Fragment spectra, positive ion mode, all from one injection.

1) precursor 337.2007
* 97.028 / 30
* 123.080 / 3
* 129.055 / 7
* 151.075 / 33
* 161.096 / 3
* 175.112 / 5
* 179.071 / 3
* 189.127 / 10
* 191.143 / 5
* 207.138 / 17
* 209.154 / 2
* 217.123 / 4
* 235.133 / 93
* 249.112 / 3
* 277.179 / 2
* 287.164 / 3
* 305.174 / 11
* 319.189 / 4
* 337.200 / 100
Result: The ion is C19H29O5+. RT 7.2 min.
Peak formulas, by exact mass: 97.028 = C5H5O2+; 129.055 = C6H9O3+; 151.075 = C9H11O2+; 175.112 = C12H15O+; 189.127 = C13H17O+; 191.143 = C13H19O+; 207.138 = C13H19O2+; 235.133 = C14H19O3+; 305.174 = C18H25O4+; 337.200 = precursor

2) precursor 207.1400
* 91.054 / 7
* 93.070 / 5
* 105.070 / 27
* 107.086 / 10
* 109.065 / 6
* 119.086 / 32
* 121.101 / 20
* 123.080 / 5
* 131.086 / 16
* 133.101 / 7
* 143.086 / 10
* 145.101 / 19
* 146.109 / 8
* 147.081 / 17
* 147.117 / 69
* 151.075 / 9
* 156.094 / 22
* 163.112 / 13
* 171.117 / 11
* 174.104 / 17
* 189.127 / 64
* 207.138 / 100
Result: The ion is C13H19O2+. RT 7.2 min.
Peak formulas, by exact mass: 91.054 = C7H7+; 93.070 = C7H9+; 105.070 = C8H9+; 107.086 = C8H11+; 109.065 = C7H9O+; 119.086 = C9H11+; 121.101 = C9H13+; 123.080 = C8H11O+; 131.086 = C10H11+; 133.101 = C10H13+; 143.086 = C11H11+; 145.101 = C11H13+; 146.109 = C11H14+•; 147.081 = C10H11O+; 147.117 = C11H15+; 151.075 = C9H11O2+; 156.094 = C12H12+•; 163.112 = C11H15O+; 171.117 = C13H15+; 174.104 = C12H14O+•; 189.127 = C13H17O+; 207.138 = precursor

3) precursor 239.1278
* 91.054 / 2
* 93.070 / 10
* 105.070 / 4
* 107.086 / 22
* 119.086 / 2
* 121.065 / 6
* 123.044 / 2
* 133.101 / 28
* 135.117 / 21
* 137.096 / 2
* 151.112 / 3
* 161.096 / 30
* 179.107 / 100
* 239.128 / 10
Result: Ion C13H19O4+, likely [M+H]+ of C13H18O4; structure open. RT 7.3 min.
Chance of each structure for C13H18O4 [M+H]+: CC(=O)OC1CC(C)(C)C2=CC(=O)OC2(C)C1 (in silico) (0.17); CC(=O)OC1CCC2(C)OC(=O)C=C2C1(C)C (0.08); none of these (0.75)
Peak formulas, by exact mass: 93.070 = C7H9+; 105.070 = C8H9+; 107.086 = C8H11+; 121.065 = C8H9O+; 133.101 = C10H13+; 135.117 = C10H15+; 161.096 = C11H13O+; 179.107 = C11H15O2+; 239.128 = precursor

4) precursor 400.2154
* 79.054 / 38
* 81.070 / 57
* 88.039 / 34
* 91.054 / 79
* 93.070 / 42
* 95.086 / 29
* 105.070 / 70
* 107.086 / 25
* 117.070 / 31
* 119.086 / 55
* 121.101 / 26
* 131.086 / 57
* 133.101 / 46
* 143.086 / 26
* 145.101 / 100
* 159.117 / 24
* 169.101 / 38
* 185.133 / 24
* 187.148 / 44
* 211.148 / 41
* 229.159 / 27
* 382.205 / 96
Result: The ion is C20H34NO5S+. RT 7.3 min.
Peak formulas, by exact mass: 79.054 = C6H7+; 81.070 = C6H9+; 88.039 = C3H6NO2+; 91.054 = C7H7+; 93.070 = C7H9+; 95.086 = C7H11+; 105.070 = C8H9+; 107.086 = C8H11+; 117.070 = C9H9+; 119.086 = C9H11+; 121.101 = C9H13+; 131.086 = C10H11+; 133.101 = C10H13+; 143.086 = C11H11+; 145.101 = C11H13+; 159.117 = C12H15+; 169.101 = C13H13+; 185.133 = C14H17+; 187.148 = C14H19+; 211.148 = C16H19+; 229.159 = C16H21O+; 382.205 = C20H32NO4S+

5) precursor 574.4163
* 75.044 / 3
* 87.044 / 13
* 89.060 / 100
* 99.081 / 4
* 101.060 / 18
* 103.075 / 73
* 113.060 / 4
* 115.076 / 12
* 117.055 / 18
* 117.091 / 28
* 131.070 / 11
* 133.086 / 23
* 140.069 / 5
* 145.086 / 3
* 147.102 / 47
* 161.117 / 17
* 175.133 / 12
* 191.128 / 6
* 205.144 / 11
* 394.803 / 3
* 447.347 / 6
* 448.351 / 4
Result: Ion C27H60NO11+, likely [M+NH4]+ of C27H56O11; structure open. Likely class: Organooxygen compounds. RT 7.3 min.
Peak formulas, by exact mass: 87.044 = C4H7O2+; 89.060 = C4H9O2+; 99.081 = C6H11O+; 101.060 = C5H9O2+; 103.075 = C5H11O2+; 115.076 = C6H11O2+; 117.055 = C5H9O3+; 117.091 = C6H13O2+; 131.070 = C6H11O3+; 133.086 = C6H13O3+; 147.102 = C7H15O3+; 161.117 = C8H17O3+; 175.133 = C9H19O3+; 191.128 = C9H19O4+; 205.144 = C10H21O4+

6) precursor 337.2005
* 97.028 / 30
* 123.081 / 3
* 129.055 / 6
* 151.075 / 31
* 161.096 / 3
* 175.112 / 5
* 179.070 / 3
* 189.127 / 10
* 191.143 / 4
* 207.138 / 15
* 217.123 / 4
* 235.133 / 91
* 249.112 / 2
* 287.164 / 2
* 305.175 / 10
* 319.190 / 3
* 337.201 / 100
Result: Ion C19H29O5+, likely [M+H]+ of C19H28O5; structure open. RT 7.3 min.
Peak formulas, by exact mass: 97.028 = C5H5O2+; 129.055 = C6H9O3+; 151.075 = C9H11O2+; 175.112 = C12H15O+; 189.127 = C13H17O+; 191.143 = C13H19O+; 207.138 = C13H19O2+; 217.123 = C14H17O2+; 235.133 = C14H19O3+; 305.175 = C18H25O4+; 337.201 = precursor

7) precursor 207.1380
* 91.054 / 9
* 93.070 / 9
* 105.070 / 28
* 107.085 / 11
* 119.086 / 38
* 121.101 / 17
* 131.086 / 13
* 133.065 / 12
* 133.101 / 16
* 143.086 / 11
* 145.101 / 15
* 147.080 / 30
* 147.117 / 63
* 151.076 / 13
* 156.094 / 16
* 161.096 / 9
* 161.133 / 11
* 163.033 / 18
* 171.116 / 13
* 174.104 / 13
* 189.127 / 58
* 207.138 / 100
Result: The ion is C13H19O2+. RT 7.3 min.
Peak formulas, by exact mass: 91.054 = C7H7+; 93.070 = C7H9+; 105.070 = C8H9+; 107.085 = C8H11+; 119.086 = C9H11+; 121.101 = C9H13+; 131.086 = C10H11+; 133.065 = C9H9O+; 133.101 = C10H13+; 143.086 = C11H11+; 145.101 = C11H13+; 147.080 = C10H11O+; 147.117 = C11H15+; 151.076 = C9H11O2+; 156.094 = C12H12+•; 161.096 = C11H13O+; 161.133 = C12H17+; 171.116 = C13H15+; 174.104 = C12H14O+•; 189.127 = C13H17O+; 207.138 = precursor

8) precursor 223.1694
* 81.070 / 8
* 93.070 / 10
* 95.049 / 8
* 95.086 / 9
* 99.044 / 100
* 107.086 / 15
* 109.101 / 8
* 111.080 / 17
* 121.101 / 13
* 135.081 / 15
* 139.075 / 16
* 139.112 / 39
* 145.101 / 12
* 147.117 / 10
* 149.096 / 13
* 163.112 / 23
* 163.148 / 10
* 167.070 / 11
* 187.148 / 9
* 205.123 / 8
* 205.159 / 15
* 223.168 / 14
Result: The ion is C14H23O2+. RT 7.3 min.
Peak formulas, by exact mass: 81.070 = C6H9+; 93.070 = C7H9+; 95.049 = C6H7O+; 95.086 = C7H11+; 99.044 = C5H7O2+; 107.086 = C8H11+; 109.101 = C8H13+; 111.080 = C7H11O+; 121.101 = C9H13+; 135.081 = C9H11O+; 139.075 = C8H11O2+; 139.112 = C9H15O+; 145.101 = C11H13+; 147.117 = C11H15+; 149.096 = C10H13O+; 163.112 = C11H15O+; 163.148 = C12H19+; 187.148 = C14H19+; 205.159 = C14H21O+; 223.168 = precursor

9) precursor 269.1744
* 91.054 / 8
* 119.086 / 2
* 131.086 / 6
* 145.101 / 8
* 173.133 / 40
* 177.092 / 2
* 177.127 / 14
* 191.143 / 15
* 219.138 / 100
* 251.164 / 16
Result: Ion C15H25O4+, likely [M+H]+ of C15H24O4; structure open. RT 7.4 min.
Peak formulas, by exact mass: 91.054 = C7H7+; 131.086 = C10H11+; 145.101 = C11H13+; 173.133 = C13H17+; 177.127 = C12H17O+; 191.143 = C13H19O+; 219.138 = C14H19O2+; 251.164 = C15H23O3+

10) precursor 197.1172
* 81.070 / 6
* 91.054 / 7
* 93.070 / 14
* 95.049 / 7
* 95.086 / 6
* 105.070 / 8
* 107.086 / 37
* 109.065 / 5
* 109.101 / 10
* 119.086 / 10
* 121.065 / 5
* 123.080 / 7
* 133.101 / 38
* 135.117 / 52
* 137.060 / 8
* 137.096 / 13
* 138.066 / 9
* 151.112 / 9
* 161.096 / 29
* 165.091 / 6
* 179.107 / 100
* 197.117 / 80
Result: [M+H]+ of Loliolide (C11H16O3); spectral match. CC1(C)CC(O)CC2(C)OC(=O)C=C12. (Organoheterocyclic compounds > Benzofurans). RT 7.5 min.
Peak formulas, by exact mass: 81.070 = C6H9+; 91.054 = C7H7+; 93.070 = C7H9+; 95.049 = C6H7O+; 95.086 = C7H11+; 105.070 = C8H9+; 107.086 = C8H11+; 109.065 = C7H9O+; 109.101 = C8H13+; 119.086 = C9H11+; 121.065 = C8H9O+; 123.080 = C8H11O+; 133.101 = C10H13+; 135.117 = C10H15+; 137.060 = C8H9O2+; 137.096 = C9H13O+; 151.112 = C10H15O+; 161.096 = C11H13O+; 179.107 = C11H15O2+; 197.117 = precursor

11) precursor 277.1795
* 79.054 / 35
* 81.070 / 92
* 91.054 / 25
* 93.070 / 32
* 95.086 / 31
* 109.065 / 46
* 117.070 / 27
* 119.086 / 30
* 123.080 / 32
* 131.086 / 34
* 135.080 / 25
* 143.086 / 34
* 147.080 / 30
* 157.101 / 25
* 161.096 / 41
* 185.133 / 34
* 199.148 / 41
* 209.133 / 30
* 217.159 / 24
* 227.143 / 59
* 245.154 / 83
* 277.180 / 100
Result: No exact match. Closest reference: 12,15-dihydroxy-7-methyl-8-oxabicyclo[11.3.0]hexadeca-2,10-dien-9-one, CC1CCCC=CC2CC(O)CC2C(O)C=CC(=O)O1 ([M+H-H2O]+ 263.1642), shifted by +14.0157 (+CH2). Ion formula C17H25O3+. The formula is firmer than the structure. RT 7.5 min.
Peak formulas, by exact mass: 79.054 = C6H7+; 81.070 = C6H9+; 91.054 = C7H7+; 93.070 = C7H9+; 95.086 = C7H11+; 109.065 = C7H9O+; 117.070 = C9H9+; 119.086 = C9H11+; 131.086 = C10H11+; 143.086 = C11H11+; 147.080 = C10H11O+; 157.101 = C12H13+; 161.096 = C11H13O+; 185.133 = C14H17+; 199.148 = C15H19+; 209.133 = C16H17+; 217.159 = C15H21O+; 227.143 = C16H19O+; 245.154 = C16H21O2+; 277.180 = precursor

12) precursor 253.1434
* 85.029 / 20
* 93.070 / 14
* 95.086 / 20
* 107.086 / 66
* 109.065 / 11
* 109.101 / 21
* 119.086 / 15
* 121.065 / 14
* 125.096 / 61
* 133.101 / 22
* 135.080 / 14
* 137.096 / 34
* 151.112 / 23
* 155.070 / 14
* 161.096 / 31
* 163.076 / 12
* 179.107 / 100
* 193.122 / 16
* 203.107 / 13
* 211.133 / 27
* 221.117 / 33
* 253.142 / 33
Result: The ion is C14H21O4+. RT 7.5 min.
Peak formulas, by exact mass: 85.029 = C4H5O2+; 93.070 = C7H9+; 95.086 = C7H11+; 107.086 = C8H11+; 109.065 = C7H9O+; 109.101 = C8H13+; 119.086 = C9H11+; 121.065 = C8H9O+; 125.096 = C8H13O+; 133.101 = C10H13+; 135.080 = C9H11O+; 137.096 = C9H13O+; 151.112 = C10H15O+; 155.070 = C8H11O3+; 161.096 = C11H13O+; 163.076 = C10H11O2+; 179.107 = C11H15O2+; 193.122 = C12H17O2+; 203.107 = C13H15O2+; 211.133 = C12H19O3+; 221.117 = C13H17O3+; 253.142 = precursor

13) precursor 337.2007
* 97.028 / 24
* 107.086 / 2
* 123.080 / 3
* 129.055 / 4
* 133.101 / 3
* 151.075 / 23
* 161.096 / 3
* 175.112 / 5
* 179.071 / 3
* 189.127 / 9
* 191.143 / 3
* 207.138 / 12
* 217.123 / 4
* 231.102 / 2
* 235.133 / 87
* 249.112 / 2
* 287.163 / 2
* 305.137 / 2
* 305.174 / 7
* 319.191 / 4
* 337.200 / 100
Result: Ion C19H29O5+, likely [M+H]+ of C19H28O5; structure open. RT 7.5 min.
Peak formulas, by exact mass: 97.028 = C5H5O2+; 129.055 = C6H9O3+; 151.075 = C9H11O2+; 175.112 = C12H15O+; 189.127 = C13H17O+; 207.138 = C13H19O2+; 217.123 = C14H17O2+; 235.133 = C14H19O3+; 305.174 = C18H25O4+; 319.191 = C19H27O4+; 337.200 = precursor

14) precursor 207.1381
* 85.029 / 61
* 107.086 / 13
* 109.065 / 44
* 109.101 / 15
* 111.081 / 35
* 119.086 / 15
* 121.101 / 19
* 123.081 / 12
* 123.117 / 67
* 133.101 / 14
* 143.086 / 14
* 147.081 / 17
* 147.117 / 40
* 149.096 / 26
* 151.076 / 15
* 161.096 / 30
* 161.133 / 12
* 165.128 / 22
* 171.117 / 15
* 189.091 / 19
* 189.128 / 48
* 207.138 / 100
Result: The ion is C13H19O2+. RT 7.5 min.
Peak formulas, by exact mass: 85.029 = C4H5O2+; 107.086 = C8H11+; 109.065 = C7H9O+; 109.101 = C8H13+; 111.081 = C7H11O+; 119.086 = C9H11+; 121.101 = C9H13+; 123.081 = C8H11O+; 123.117 = C9H15+; 133.101 = C10H13+; 143.086 = C11H11+; 147.081 = C10H11O+; 147.117 = C11H15+; 149.096 = C10H13O+; 151.076 = C9H11O2+; 161.096 = C11H13O+; 161.133 = C12H17+; 165.128 = C11H17O+; 171.117 = C13H15+; 189.128 = C13H17O+; 207.138 = precursor

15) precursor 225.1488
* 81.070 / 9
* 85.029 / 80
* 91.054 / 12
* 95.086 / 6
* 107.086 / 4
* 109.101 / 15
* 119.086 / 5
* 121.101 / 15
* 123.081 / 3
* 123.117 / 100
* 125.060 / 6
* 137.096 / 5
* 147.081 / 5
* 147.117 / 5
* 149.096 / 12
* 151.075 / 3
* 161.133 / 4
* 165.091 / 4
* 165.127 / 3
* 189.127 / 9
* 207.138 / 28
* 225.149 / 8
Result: The ion is C13H21O3+. RT 7.5 min.
Peak formulas, by exact mass: 81.070 = C6H9+; 85.029 = C4H5O2+; 91.054 = C7H7+; 95.086 = C7H11+; 107.086 = C8H11+; 109.101 = C8H13+; 119.086 = C9H11+; 121.101 = C9H13+; 123.117 = C9H15+; 125.060 = C7H9O2+; 137.096 = C9H13O+; 147.081 = C10H11O+; 147.117 = C11H15+; 149.096 = C10H13O+; 165.091 = C10H13O2+; 189.127 = C13H17O+; 207.138 = C13H19O2+; 225.149 = precursor

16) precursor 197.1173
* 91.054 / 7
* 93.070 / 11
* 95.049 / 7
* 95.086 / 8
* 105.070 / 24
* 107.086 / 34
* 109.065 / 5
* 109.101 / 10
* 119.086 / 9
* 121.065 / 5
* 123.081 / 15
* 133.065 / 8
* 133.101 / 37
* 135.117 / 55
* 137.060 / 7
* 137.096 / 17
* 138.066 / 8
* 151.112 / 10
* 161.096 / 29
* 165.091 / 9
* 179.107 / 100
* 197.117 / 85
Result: [M+H]+ of Loliolide (C11H16O3); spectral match. CC1(C)CC(O)CC2(C)OC(=O)C=C12. Compound class: Organoheterocyclic compounds / Benzofurans. RT 7.5 min.
Peak formulas, by exact mass: 91.054 = C7H7+; 93.070 = C7H9+; 95.049 = C6H7O+; 95.086 = C7H11+; 105.070 = C8H9+; 107.086 = C8H11+; 109.065 = C7H9O+; 109.101 = C8H13+; 119.086 = C9H11+; 121.065 = C8H9O+; 123.081 = C8H11O+; 133.101 = C10H13+; 135.117 = C10H15+; 137.060 = C8H9O2+; 137.096 = C9H13O+; 151.112 = C10H15O+; 161.096 = C11H13O+; 179.107 = C11H15O2+; 197.117 = precursor

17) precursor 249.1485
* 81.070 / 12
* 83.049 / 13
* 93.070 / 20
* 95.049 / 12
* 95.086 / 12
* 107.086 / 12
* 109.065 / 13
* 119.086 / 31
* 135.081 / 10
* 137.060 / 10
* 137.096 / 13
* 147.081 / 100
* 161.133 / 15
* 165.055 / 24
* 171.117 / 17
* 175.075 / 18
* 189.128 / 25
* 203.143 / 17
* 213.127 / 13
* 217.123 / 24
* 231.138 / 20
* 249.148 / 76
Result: The ion is C15H21O3+. RT 7.6 min.
Peak formulas, by exact mass: 81.070 = C6H9+; 83.049 = C5H7O+; 93.070 = C7H9+; 95.049 = C6H7O+; 95.086 = C7H11+; 107.086 = C8H11+; 109.065 = C7H9O+; 119.086 = C9H11+; 135.081 = C9H11O+; 137.060 = C8H9O2+; 137.096 = C9H13O+; 147.081 = C10H11O+; 161.133 = C12H17+; 165.055 = C9H9O3+; 171.117 = C13H15+; 175.075 = C11H11O2+; 189.128 = C13H17O+; 203.143 = C14H19O+; 213.127 = C15H17O+; 217.123 = C14H17O2+; 231.138 = C15H19O2+; 249.148 = precursor

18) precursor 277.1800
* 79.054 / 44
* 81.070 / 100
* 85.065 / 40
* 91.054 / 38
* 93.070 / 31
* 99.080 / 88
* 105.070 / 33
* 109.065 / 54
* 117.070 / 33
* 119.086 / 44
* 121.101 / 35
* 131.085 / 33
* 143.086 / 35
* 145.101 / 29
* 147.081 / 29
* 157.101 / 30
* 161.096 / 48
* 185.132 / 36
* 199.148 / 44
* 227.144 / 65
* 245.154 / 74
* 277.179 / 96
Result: The ion is C17H25O3+. RT 7.6 min.
Peak formulas, by exact mass: 79.054 = C6H7+; 81.070 = C6H9+; 85.065 = C5H9O+; 91.054 = C7H7+; 93.070 = C7H9+; 99.080 = C6H11O+; 105.070 = C8H9+; 109.065 = C7H9O+; 117.070 = C9H9+; 119.086 = C9H11+; 121.101 = C9H13+; 131.085 = C10H11+; 143.086 = C11H11+; 145.101 = C11H13+; 147.081 = C10H11O+; 157.101 = C12H13+; 161.096 = C11H13O+; 185.132 = C14H17+; 199.148 = C15H19+; 227.144 = C16H19O+; 245.154 = C16H21O2+; 277.179 = precursor

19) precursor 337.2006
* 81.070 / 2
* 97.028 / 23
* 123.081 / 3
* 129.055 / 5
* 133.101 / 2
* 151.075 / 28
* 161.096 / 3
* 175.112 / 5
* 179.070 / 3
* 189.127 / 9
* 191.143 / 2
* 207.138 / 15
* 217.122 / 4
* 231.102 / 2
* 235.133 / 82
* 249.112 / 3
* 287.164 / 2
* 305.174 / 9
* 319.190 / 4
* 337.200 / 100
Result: Ion C19H29O5+, likely [M+H]+ of C19H28O5; structure open. RT 7.7 min.
Peak formulas, by exact mass: 97.028 = C5H5O2+; 129.055 = C6H9O3+; 151.075 = C9H11O2+; 175.112 = C12H15O+; 189.127 = C13H17O+; 207.138 = C13H19O2+; 217.122 = C14H17O2+; 235.133 = C14H19O3+; 305.174 = C18H25O4+; 319.190 = C19H27O4+; 337.200 = precursor

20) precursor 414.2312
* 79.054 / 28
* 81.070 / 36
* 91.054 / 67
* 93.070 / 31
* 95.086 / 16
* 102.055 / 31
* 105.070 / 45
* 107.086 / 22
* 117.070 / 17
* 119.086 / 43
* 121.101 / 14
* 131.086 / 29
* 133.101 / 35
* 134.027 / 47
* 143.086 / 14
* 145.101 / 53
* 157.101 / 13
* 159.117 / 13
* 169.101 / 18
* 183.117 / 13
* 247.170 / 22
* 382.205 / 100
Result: Ion C21H36NO5S+, likely [M+H]+ of C21H35NO5S; structure open. RT 7.7 min.
Peak formulas, by exact mass: 79.054 = C6H7+; 81.070 = C6H9+; 91.054 = C7H7+; 93.070 = C7H9+; 95.086 = C7H11+; 102.055 = C4H8NO2+; 105.070 = C8H9+; 107.086 = C8H11+; 117.070 = C9H9+; 119.086 = C9H11+; 121.101 = C9H13+; 131.086 = C10H11+; 133.101 = C10H13+; 134.027 = C4H8NO2S+; 143.086 = C11H11+; 145.101 = C11H13+; 157.101 = C12H13+; 159.117 = C12H15+; 169.101 = C13H13+; 183.117 = C14H15+; 247.170 = C16H23O2+; 382.205 = C20H32NO4S+

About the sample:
Organism or sample type: Pseudo-nitzschia delicatissima
Mass spectrometer: Q-Exactive
Study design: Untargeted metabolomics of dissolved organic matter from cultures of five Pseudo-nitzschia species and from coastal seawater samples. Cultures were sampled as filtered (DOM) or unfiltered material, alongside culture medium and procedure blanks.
Extract: unfiltered
Material: culture dissolved organic matter
Project: Pseudonitzschia Metabolomes
